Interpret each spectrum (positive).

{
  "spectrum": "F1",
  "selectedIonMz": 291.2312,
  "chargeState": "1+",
  "peaks": [[255.2108,999,"C19H27+"],[215.1797,387,"C16H23+"],[199.1483,236],[273.2209,196,"C19H29O+"],[135.1169,150,"C10H15+"],[159.1170,123,"C12H15+"],[81.0701,121,"C6H9+"],[173.1326,118,"C13H17+"],[147.1170,117,"C11H15+"],[107.0856,113,"C8H11+"],[133.1011,108,"C10H13+"],[145.1014,101,"C11H13+"],[256.2141,84],[161.1327,77,"C12H17+"],[213.1644,69,"C16H21+"],[119.0858,57,"C9H11+"],[185.1329,57],[95.0857,56,"C7H11+"],[121.1012,55,"C9H13+"],[105.0697,51,"C8H9+"],[131.0855,51,"C10H11+"],[201.1637,50,"C15H21+"],[93.0699,44,"C7H9+"],[109.1013,35],[187.1487,35],[149.1327,32],[171.1174,32],[83.0857,30],[175.1483,30],[67.0545,29],[216.1832,29],[189.1643,28],[79.0544,23],[91.0542,22],[227.1797,21],[291.2321,21,"precursor"]]
}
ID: The ion is C19H31O2+. Likely class: Steroids and steroid derivatives. Estimated probability 1.00. tR 3.9 min.

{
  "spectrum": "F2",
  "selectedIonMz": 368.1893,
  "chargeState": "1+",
  "peaks": [[160.0606,999,"C6H10NO4+"],[322.1834,630,"C18H28NO2S+"],[308.1674,461,"C17H26NO2S+"],[114.0551,456,"C5H8NO2+"],[368.1891,380,"precursor"],[69.0703,346,"C5H9+"],[262.1620,237,"C16H24NS+"],[88.0394,204,"C3H6NO2+"],[142.0500,190,"C6H8NO3+"],[81.0701,120,"C6H9+"],[129.9958,117,"C4H4NO2S+"],[116.0707,117,"C5H10NO2+"],[158.0449,117,"C6H8NO4+"],[93.0700,112,"C7H9+"],[67.0547,111,"C5H7+"],[105.0699,107,"C8H9+"],[123.0263,105,"C7H7S+"],[97.0107,105,"C5H5S+"],[119.0855,104,"C9H11+"],[95.0856,100,"C7H11+"],[91.0543,97,"C7H7+"],[140.0343,94,"C6H6NO3+"],[70.0655,91,"C4H8N+"],[86.0061,87,"C3H4NS+"],[79.0544,84,"C6H7+"],[124.0393,84,"C6H6NO2+"],[131.0855,80,"C10H11+"],[199.0211,79,"C12H7OS+"],[117.0697,77,"C9H9+"],[219.1203,74,"C14H19S+"],[107.0855,73,"C8H11+"],[132.0115,70,"C4H6NO2S+"],[100.0394,70,"C4H6NO2+"],[221.1357,65],[85.0108,61,"C4H5S+"],[195.1204,61,"C12H19S+"]]
}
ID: C19H30NO4S+; most likely C19H29NO4S as [M+H]+. No structure assigned. Estimated probability 0.75. tR 3.8 min.

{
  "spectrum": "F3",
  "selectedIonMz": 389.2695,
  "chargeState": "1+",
  "peaks": [[353.2479,999,"C24H33O2+"],[335.2367,554,"C24H31O+"],[371.2591,373,"C24H35O3+"],[243.1378,337,"C16H19O2+"],[307.2416,310,"C23H31+"],[317.2263,210,"C24H29+"],[271.1693,187,"C18H23O2+"],[95.0855,172,"C7H11+"],[197.1324,168,"C15H17+"],[245.1538,163,"C16H21O2+"],[145.1011,160,"C11H13+"],[209.1331,150,"C16H17+"],[199.1484,137,"C15H19+"],[253.1585,133],[227.1428,132,"C16H19O+"],[235.1484,131],[81.0701,129,"C6H9+"],[109.1012,118,"C8H13+"],[225.1633,117,"C17H21+"],[159.1166,116,"C12H15+"],[107.0856,112,"C8H11+"],[157.1012,111,"C12H13+"],[85.0286,109,"C4H5O2+"],[354.2504,105],[147.1169,100,"C11H15+"],[185.1326,100,"C14H17+"],[211.1487,98,"C16H19+"],[121.1012,97,"C9H13+"],[389.2749,93],[105.0698,92,"C8H9+"],[133.1013,87,"C10H13+"],[119.0856,83,"C9H11+"],[325.2531,77,"C23H33O+"],[171.1165,76,"C13H15+"],[93.0701,76,"C7H9+"],[143.0857,75,"C11H11+"]]
}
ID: The ion is C24H37O4+. Likely class: Steroids and steroid derivatives. Estimated probability 1.00. tR 4.0 min.

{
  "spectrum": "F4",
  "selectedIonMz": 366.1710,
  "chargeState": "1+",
  "peaks": [[366.1723,999,"precursor"],[321.1494,367,"C16H26NaO3S+"],[144.0090,84],[288.1933,80,"C16H27NNaO2+"],[266.2111,63,"C16H28NO2+"],[209.1175,52,"C12H17O3+"],[186.0198,43,"C5H9NNaO3S+"],[152.0320,35,"C5H7NNaO3+"],[322.1526,32],[278.1185,27,"C13H21NNaO2S+"],[149.0964,26,"C10H13O+"],[301.1769,24,"C17H26NaO3+"],[161.1328,18,"C12H17+"],[84.0809,17,"C5H10N+"],[138.0548,16,"C7H8NO2+"],[189.1255,16,"C11H18NaO+"],[107.0857,15,"C8H11+"],[324.1234,14],[81.0701,14],[95.0855,14],[302.1804,13],[245.1512,13],[203.1046,13],[85.0285,13],[93.0698,12],[349.1456,12],[121.1015,12],[177.1641,12],[126.9827,12],[135.1169,11],[79.0544,11]]
}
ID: The ion is C17H29NNaO4S+. Likely class: Carboxylic acids and derivatives. This ion alone may not settle the call. Estimated probability 0.91. tR 4.0 min.

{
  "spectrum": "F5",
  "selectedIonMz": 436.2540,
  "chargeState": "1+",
  "peaks": [[189.1638,999,"C14H21+"],[207.1745,970,"C14H23O+"],[97.1012,280,"C7H13+"],[133.1012,267,"C10H13+"],[109.1012,246,"C8H13+"],[225.1850,241,"C14H25O2+"],[95.0856,232,"C7H11+"],[123.1168,224,"C9H15+"],[69.0702,210,"C5H9+"],[81.0700,190,"C6H9+"],[83.0857,182,"C6H11+"],[119.0856,168,"C9H11+"],[147.1168,161,"C11H15+"],[141.0183,159,"C6H5O4+"],[165.1639,145,"C12H21+"],[107.0856,133,"C8H11+"],[111.1168,133,"C8H15+"],[151.1118,110,"C10H15O+"],[125.0961,103,"C8H13O+"],[121.1011,101,"C9H13+"],[365.1958,100,"C20H29O6+"],[137.0963,99,"C9H13O+"],[67.0546,94,"C5H7+"],[93.0699,91,"C7H9+"],[163.1481,89,"C12H19+"],[135.1168,87,"C10H15+"],[149.1326,80,"C11H17+"],[161.1325,79,"C12H17+"],[105.0700,75,"C8H9+"],[55.0547,70,"C4H7+"],[85.0649,67,"C5H9O+"],[208.1778,61],[190.1669,59],[111.0804,58,"C7H11O+"],[57.0704,57,"C4H9+"],[347.1864,52,"C20H27O5+"]]
}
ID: C20H38NO9+; most likely C20H34O9 as [M+NH4]+. No structure assigned. Estimated probability 0.95. tR 3.9 min.

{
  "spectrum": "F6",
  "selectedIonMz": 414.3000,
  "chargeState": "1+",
  "peaks": [[414.2989,999,"precursor"],[76.0396,548,"C2H6NO2+"],[339.2684,460,"C24H35O+"],[85.0285,375,"C4H5O2+"],[321.2574,359,"C24H33+"],[215.1797,280,"C16H23+"],[201.1638,273,"C15H21+"],[158.0814,272,"C7H12NO3+"],[147.1169,200,"C11H15+"],[109.1012,197,"C8H13+"],[135.1168,177,"C10H15+"],[121.1012,176,"C9H13+"],[107.0856,168,"C8H11+"],[133.1012,162,"C10H13+"],[95.0856,161,"C7H11+"],[81.0701,150,"C6H9+"],[149.1326,134,"C11H17+"],[159.1170,133,"C12H15+"],[161.1326,131,"C12H17+"],[189.1637,129,"C14H21+"],[119.0856,120,"C9H11+"],[145.1012,108,"C11H13+"],[243.2106,106,"C18H27+"],[173.1326,104,"C13H17+"],[93.0699,101,"C7H9+"],[60.0812,98,"C3H10N+"],[105.0699,98,"C8H9+"],[229.1950,97,"C17H25+"],[175.1481,94,"C13H19+"],[187.1483,91,"C14H19+"],[211.1484,86,"C16H19+"],[213.1640,84,"C16H21+"],[199.1483,79,"C15H19+"],[227.1793,79,"C17H23+"],[225.1641,78,"C17H21+"],[177.1277,77,"C12H17O+"]]
}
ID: The ion is C26H40NO3+. Estimated probability 1.00. tR 4.1 min.

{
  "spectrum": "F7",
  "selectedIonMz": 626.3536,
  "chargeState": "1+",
  "peaks": [[414.3005,999,"C26H40NO3+"],[76.0396,407,"C2H6NO2+"],[432.3108,340,"C26H42NO4+"],[339.2685,287,"C24H35O+"],[321.2574,181,"C24H33+"],[215.1796,107,"C16H23+"],[415.3038,92],[158.0814,88,"C7H12NO3+"],[135.1168,83,"C10H15+"],[161.1325,75,"C12H17+"],[211.1483,67,"C16H19+"],[147.1169,64,"C11H15+"],[229.1590,62,"C16H21O+"],[201.1638,59,"C15H21+"],[149.1325,52,"C11H17+"],[141.0182,52,"C6H5O4+"],[107.0856,51,"C8H11+"],[175.1482,50,"C13H19+"],[85.0649,47,"C5H9O+"],[81.0701,47,"C6H9+"],[121.1012,44,"C9H13+"],[225.1641,44,"C17H21+"],[159.1169,42,"C12H15+"],[109.1013,41,"C8H13+"],[95.0856,39],[133.1012,38],[203.1433,37],[243.1742,36],[433.3177,35],[229.1944,35],[213.1635,33],[187.1482,33],[177.1275,32],[145.1014,30],[119.0855,29],[189.1639,29]]
}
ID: C32H52NO11+; most likely C32H51NO11 as [M+H]+. No structure assigned. Likely class: Steroids and steroid derivatives. Estimated probability 0.97. tR 3.9 min.
Structure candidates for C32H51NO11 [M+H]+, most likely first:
- Glycochenodeoxycholic acid 3-glucuronide, CC(CCC(=O)NCC(=O)O)C1CCC2C3C(O)CC4CC(OC5OC(C(=O)O)C(O)C(O)C5O)CCC4(C)C3CCC12C, p=0.17
- CC(CCC(=O)NCC(=O)O)C1CCC2C3CCC4CC(OC5OC(C(=O)O)C(O)C(O)C5O)CCC4(C)C3CC(O)C12C (in silico), p=0.12
- something else, p=0.71

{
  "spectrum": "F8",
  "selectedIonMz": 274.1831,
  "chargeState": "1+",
  "peaks": [[169.1046,999,"C10H17S+"],[229.1258,885,"C12H21O2S+"],[257.1568,745,"C14H25O2S+"],[69.0702,656,"C5H9+"],[95.0856,538,"C7H11+"],[81.0701,489,"C6H9+"],[161.1326,428,"C12H17+"],[211.1152,389,"C12H19OS+"],[145.0318,377,"C6H9O2S+"],[137.1325,312,"C10H17+"],[127.0212,292,"C6H7OS+"],[255.2106,234],[119.0856,217,"C9H11+"],[135.1168,193,"C10H15+"],[183.1202,182,"C11H19S+"],[61.0111,169,"C2H5S+"],[83.0856,157,"C6H11+"],[133.1011,140,"C10H13+"],[109.1012,128,"C8H13+"],[67.0546,125,"C5H7+"],[85.0108,125,"C4H5S+"],[55.0547,117,"C4H7+"],[256.2140,107],[179.1431,107,"C12H19O+"],[121.1013,105,"C9H13+"],[123.0804,101,"C8H11O+"],[111.1169,101,"C8H15+"],[105.0699,99,"C8H9+"],[107.0856,94,"C8H11+"],[93.0700,92,"C7H9+"],[97.1012,78,"C7H13+"],[127.1117,76,"C8H15O+"],[145.1012,61,"C11H13+"],[159.1169,59,"C12H15+"],[147.1168,59,"C11H15+"],[215.1795,59]]
}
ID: The ion is C14H28NO2S+. Estimated probability 0.93. tR 3.9 min.

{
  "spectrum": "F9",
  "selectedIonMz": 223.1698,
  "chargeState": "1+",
  "peaks": [[121.1012,999,"C9H13+"],[177.1639,917,"C13H21+"],[93.0700,892,"C7H9+"],[181.0860,755],[223.1694,670,"precursor"],[107.0856,633,"C8H11+"],[95.0856,620,"C7H11+"],[67.0546,616,"C5H7+"],[79.0545,561,"C6H7+"],[81.0701,551,"C6H9+"],[111.0442,527,"C6H7O2+"],[135.1168,425,"C10H15+"],[149.0234,300],[205.1590,296,"C14H21O+"],[109.1013,262,"C8H13+"],[55.0548,254,"C4H7+"],[163.1484,243,"C12H19+"],[83.0494,236,"C5H7O+"],[187.1482,211,"C14H19+"],[107.0493,197,"C7H7O+"],[113.9639,187],[159.9694,185],[69.0703,178,"C5H9+"],[97.0649,174,"C6H9O+"],[149.0961,147,"C10H13O+"],[135.0806,141,"C9H11O+"],[141.9589,141],[163.0754,139],[91.0542,138,"C7H7+"],[131.0494,126],[163.1119,124,"C11H15O+"],[119.0856,123,"C9H11+"],[95.0492,120,"C6H7O+"],[57.0703,114,"C4H9+"],[83.0857,112,"C6H11+"],[71.0859,107,"C5H11+"]]
}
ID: The ion is C14H23O2+. Estimated probability 1.00. tR 3.9 min.

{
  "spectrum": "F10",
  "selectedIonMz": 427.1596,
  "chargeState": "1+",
  "peaks": [[209.1174,999,"C12H17O3+"],[141.0183,194,"C6H5O4+"],[367.1391,152,"C18H23O8+"],[251.1277,138,"C14H19O4+"],[210.1206,57],[409.1494,47,"C20H25O9+"],[85.0285,44,"C4H5O2+"],[153.0547,37],[269.1378,34],[95.0128,33],[193.1225,28]]
}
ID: The ion is C20H27O10+. Estimated probability 0.98. tR 3.8 min.

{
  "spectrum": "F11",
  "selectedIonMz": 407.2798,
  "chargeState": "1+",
  "peaks": [[353.2479,999,"C24H33O2+"],[243.1380,473],[307.2415,454,"C23H31+"],[371.2585,301,"C24H35O3+"],[335.2369,292,"C24H31O+"],[213.1640,178,"C16H21+"],[389.2688,123,"C24H37O4+"],[197.1325,114,"C15H17+"],[145.1013,106,"C11H13+"],[147.1169,104,"C11H15+"],[354.2513,101],[271.1692,93],[199.1483,87,"C15H19+"],[325.2524,83,"C23H33O+"],[245.1537,80,"C16H21O2+"],[231.1747,77,"C16H23O+"],[159.1169,66,"C12H15+"],[317.2263,62,"C24H29+"],[285.1844,60],[225.1637,60],[253.1587,59],[161.1324,59,"C12H17+"],[109.1013,58,"C8H13+"],[227.1433,57],[95.0856,56,"C7H11+"],[81.0701,55,"C6H9+"],[191.1066,54,"C12H15O2+"],[107.0857,47,"C8H11+"],[185.1329,47,"C14H17+"],[105.0700,45,"C8H9+"],[211.1481,45,"C16H19+"],[121.1013,43,"C9H13+"],[308.2449,43],[157.1014,42,"C12H13+"],[171.1170,42,"C13H15+"],[133.1012,41,"C10H13+"]]
}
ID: Putatively 3-alpha-7-beta-12-keto (C24H38O5, [M+H]+): CC(CCC(=O)O)C1CCC2C3C(O)CC4CC(O)CCC4(C)C3CC(=O)C12C. tR 4.0 min.

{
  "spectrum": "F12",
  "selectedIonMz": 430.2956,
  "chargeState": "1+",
  "peaks": [[76.0396,999,"C2H6NO2+"],[412.2849,948,"C26H38NO3+"],[337.2523,909,"C24H33O+"],[319.2419,572,"C24H31+"],[159.1169,532,"C12H15+"],[199.1482,518,"C15H19+"],[158.0813,500,"C7H12NO3+"],[213.1638,400,"C16H21+"],[209.1331,362,"C16H17+"],[161.1325,343,"C12H17+"],[430.2956,321,"precursor"],[147.1169,307,"C11H15+"],[227.1434,275,"C16H19O+"],[133.1012,263,"C10H13+"],[145.1013,261,"C11H13+"],[81.0701,256,"C6H9+"],[107.0856,252,"C8H11+"],[157.1012,239,"C12H13+"],[173.1326,234,"C13H17+"],[121.1012,231,"C9H13+"],[185.1325,230,"C14H17+"],[211.1482,215,"C16H19+"],[162.1126,200,"C7H16NO3+"],[109.1012,195,"C8H13+"],[95.0856,195,"C7H11+"],[105.0700,182,"C8H9+"],[85.0649,182,"C5H9O+"],[135.1168,181,"C10H15+"],[131.0855,159,"C10H11+"],[93.0699,158,"C7H9+"],[119.0856,157,"C9H11+"],[225.1642,154,"C17H21+"],[171.1169,154,"C13H15+"],[223.1485,148,"C17H19+"],[217.1589,144,"C15H21O+"],[227.1789,142,"C17H23+"]]
}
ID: The ion is C26H40NO4+. Likely class: Steroids and steroid derivatives. Estimated probability 1.00. tR 3.8 min.

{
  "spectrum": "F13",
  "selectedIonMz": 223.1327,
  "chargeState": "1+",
  "peaks": [[163.1119,999,"C11H15O+"],[149.0963,641,"C10H13O+"],[223.1326,532,"precursor"],[135.0806,321,"C9H11O+"],[181.0861,266,"C10H13O3+"],[195.1017,133,"C11H15O3+"],[93.0700,130,"C7H9+"],[113.9639,115],[163.0757,111,"C10H11O2+"],[107.0857,103,"C8H11+"],[95.0856,101,"C7H11+"],[191.1067,95,"C12H15O2+"],[121.1011,93,"C9H13+"],[91.0542,88,"C7H7+"],[105.0336,88,"C7H5O+"],[81.0701,87,"C6H9+"],[131.0493,82],[106.0370,82],[159.9694,70],[79.0545,67,"C6H7+"],[145.1015,65,"C11H13+"],[163.1483,65],[155.9748,64],[71.0496,64,"C4H7O+"],[141.9590,63],[121.0650,61,"C8H9O+"],[153.0553,60,"C8H9O3+"],[111.0440,58,"C6H7O2+"],[119.0493,57,"C8H7O+"],[149.0235,51],[67.0546,51,"C5H7+"],[135.1171,49,"C10H15+"],[131.9744,48],[131.0853,41,"C10H11+"],[58.0656,41],[105.0698,40]]
}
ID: The ion is C13H19O3+. Estimated probability 1.00. tR 4.0 min.

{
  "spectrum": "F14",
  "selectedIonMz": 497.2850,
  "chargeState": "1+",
  "peaks": [[141.0659,999,"C6H9N2O2+"],[330.2063,515,"C20H28NO3+"],[347.2334,454,"C20H31N2O3+"],[304.2261,406,"C19H30NO2+"],[123.0554,341,"C6H7N2O+"],[260.2008,317,"C17H26NO+"],[348.2159,228,"C20H30NO4+"],[479.2752,199,"C25H39N2O7+"],[436.2700,189,"C24H38NO6+"],[124.0394,157,"C6H6NO2+"],[73.0287,143,"C3H5O2+"],[148.0758,139,"C9H10NO+"],[286.2162,137,"C19H28NO+"],[497.2863,122,"precursor"],[70.0291,119,"C3H4NO+"],[134.0601,119,"C8H8NO+"],[302.2105,109,"C19H28NO2+"],[273.1081,106,"C11H17N2O6+"],[392.2436,94,"C22H34NO5+"],[312.1952,77],[480.2602,77,"C25H38NO8+"],[284.2007,61,"C19H26NO+"],[96.0445,60,"C5H6NO+"],[462.2483,56,"C25H36NO7+"],[87.0555,54,"C3H7N2O+"],[146.0603,47,"C9H8NO+"],[304.1909,41,"C18H26NO3+"],[85.0285,41,"C4H5O2+"],[320.2227,39],[115.0392,35],[365.2430,35],[108.0445,33],[57.0340,32],[223.1695,32],[72.0447,31],[125.0711,30]]
}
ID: The ion is C25H41N2O8+. Estimated probability 0.93. tR 3.9 min.

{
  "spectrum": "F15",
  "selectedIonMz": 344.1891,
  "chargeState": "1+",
  "peaks": [[344.1894,999,"precursor"],[122.0270,748,"C3H8NO2S+"],[177.1639,275,"C13H21+"],[240.1958,275,"C14H26NO2+"],[121.1012,266,"C9H13+"],[67.0546,246,"C5H7+"],[95.0856,225,"C7H11+"],[81.0701,220,"C6H9+"],[205.1588,204,"C14H21O+"],[93.0699,195,"C7H9+"],[76.0218,164,"C2H6NS+"],[107.0856,158,"C8H11+"],[244.1365,151,"C12H22NO2S+"],[79.0544,137,"C6H7+"],[222.1855,120,"C14H24NO+"],[135.1169,119,"C10H15+"],[194.1903,110,"C13H24N+"],[109.1012,108,"C8H13+"],[83.0493,102,"C5H7O+"],[105.0006,102,"C3H5O2S+"],[298.1832,101,"C16H28NO2S+"],[255.1410,93,"C14H23O2S+"],[237.1308,80,"C14H21OS+"],[69.0702,79,"C5H9+"],[86.9900,74,"C3H3OS+"],[223.1696,73,"C14H23O2+"],[58.9955,70,"C2H3S+"],[209.1360,68,"C13H21S+"],[119.0856,62,"C9H11+"],[280.1727,60,"C16H26NOS+"],[187.1480,60,"C14H19+"],[55.0548,56,"C4H7+"],[97.0107,52,"C5H5S+"],[111.0264,51,"C6H7S+"],[97.1013,50,"C7H13+"],[57.0704,50,"C4H9+"]]
}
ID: The ion is C17H30NO4S+. Likely class: Carboxylic acids and derivatives. Estimated probability 0.93. tR 3.9 min.

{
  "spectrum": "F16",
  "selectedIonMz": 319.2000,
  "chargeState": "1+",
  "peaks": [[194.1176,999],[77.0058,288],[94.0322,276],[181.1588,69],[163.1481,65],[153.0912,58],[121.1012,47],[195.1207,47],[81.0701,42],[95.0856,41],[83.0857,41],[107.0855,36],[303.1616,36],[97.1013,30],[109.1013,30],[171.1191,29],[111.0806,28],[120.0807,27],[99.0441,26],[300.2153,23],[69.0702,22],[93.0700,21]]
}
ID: No annotation. tR 4.0 min.

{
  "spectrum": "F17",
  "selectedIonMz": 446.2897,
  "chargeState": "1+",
  "peaks": [[371.2582,999,"C24H35O3+"],[353.2478,841,"C24H33O2+"],[446.2902,567,"precursor"],[335.2366,436,"C24H31O+"],[307.2418,330,"C23H31+"],[428.2806,151,"C26H38NO4+"],[243.1375,149,"C16H19O2+"],[227.1437,146,"C16H19O+"],[147.1168,135,"C11H15+"],[317.2262,130,"C24H29+"],[213.1637,127,"C16H21+"],[81.0701,123,"C6H9+"],[107.0856,123,"C8H11+"],[372.2630,117],[145.1010,114,"C11H13+"],[199.1482,113,"C15H19+"],[354.2506,106],[85.0286,104,"C4H5O2+"],[95.0857,103,"C7H11+"],[343.2638,102,"C23H35O2+"],[245.1542,100,"C16H21O2+"],[159.1171,96,"C12H15+"],[121.1010,89,"C9H13+"],[161.1325,88,"C12H17+"],[193.1230,85,"C12H17O2+"],[105.0700,83,"C8H9+"],[119.0854,83,"C9H11+"],[133.1012,82,"C10H13+"],[157.1009,77,"C12H13+"],[109.1014,76,"C8H13+"],[76.0399,75,"C2H6NO2+"],[93.0699,75,"C7H9+"],[209.1170,72,"C12H17O3+"],[197.1321,69,"C15H17+"],[185.1325,67,"C14H17+"],[253.1587,61,"C18H21O+"]]
}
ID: The ion is C26H40NO5+. Likely class: Steroids and steroid derivatives. Estimated probability 1.00. tR 4.0 min.
Structure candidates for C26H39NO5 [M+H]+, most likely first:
- CC(CCC(=O)NCC(=O)O)C1CCC2C3CCC4CC(O)CCC4(C)C3=CC(=O)C12C (in silico), p=0.08
- CC(CCC(=O)NCC(=O)O)C1CCC2C3C(=O)C=C4CC(O)CCC4(C)C3CCC12C, p=0.03
- something else, p=0.89

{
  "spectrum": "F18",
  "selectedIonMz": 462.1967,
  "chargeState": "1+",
  "peaks": [[209.1173,999,"C12H17O3+"],[251.1277,705,"C14H19O4+"],[269.1381,110,"C14H21O5+"],[210.1205,52],[252.1310,41]]
}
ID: C20H32NO11+; most likely C20H28O11 as [M+NH4]+. No structure assigned. Estimated probability 0.99. tR 3.9 min.

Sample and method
Sample origin: Homo sapiens
Mass spectrometer: Q Exactive
Study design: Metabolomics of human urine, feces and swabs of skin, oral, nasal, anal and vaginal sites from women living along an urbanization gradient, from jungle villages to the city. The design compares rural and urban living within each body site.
Material: urine
Extract: methanol
Method: C18 positive ESI, Q Exactive
Clinical group: healthy
Title: Amerindians UrbanizationGradient
MassIVE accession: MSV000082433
